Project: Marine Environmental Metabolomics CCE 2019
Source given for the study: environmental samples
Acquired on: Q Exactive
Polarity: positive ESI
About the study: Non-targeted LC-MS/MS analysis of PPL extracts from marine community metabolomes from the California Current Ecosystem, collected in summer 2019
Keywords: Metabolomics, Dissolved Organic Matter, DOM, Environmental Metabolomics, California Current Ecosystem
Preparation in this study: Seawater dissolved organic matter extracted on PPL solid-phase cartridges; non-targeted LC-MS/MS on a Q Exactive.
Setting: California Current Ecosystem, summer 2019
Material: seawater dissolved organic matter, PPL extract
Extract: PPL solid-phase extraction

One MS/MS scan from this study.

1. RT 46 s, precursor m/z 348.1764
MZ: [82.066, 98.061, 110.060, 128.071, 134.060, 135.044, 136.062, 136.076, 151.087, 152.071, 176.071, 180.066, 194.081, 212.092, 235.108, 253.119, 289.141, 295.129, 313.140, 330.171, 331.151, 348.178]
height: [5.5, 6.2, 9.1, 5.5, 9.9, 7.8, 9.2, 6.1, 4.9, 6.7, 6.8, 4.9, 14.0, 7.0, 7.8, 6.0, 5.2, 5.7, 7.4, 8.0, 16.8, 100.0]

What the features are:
1 (348.1764): Tentative composition C14H26N3O7+. (p = 0.88).
Annotated peaks: 348.178 precursor; 331.151 C14H23N2O7+ (loss of NH3); 313.140 C14H21N2O6+ (loss of H2O + NH3); 295.129 C14H19N2O5+ (loss of 2 H2O + NH3); 289.141 C12H21N2O6+ (loss of C2H5NO); 253.119 C12H17N2O4+ (loss of C2H9NO3); 235.108 C12H15N2O3+; 212.092 C10H14NO4+; 180.066 C9H10NO3+; 176.071 C10H10NO2+; 152.071 C8H10NO2+; 151.087 C8H11N2O+; 136.076 C8H10NO+; 136.062 C4H10NO4+; 135.044 C8H7O2+; 134.060 C8H8NO+; 128.071 C6H10NO2+; 110.060 C6H8NO+; 98.061 C5H8NO+; 82.066 C5H8N+
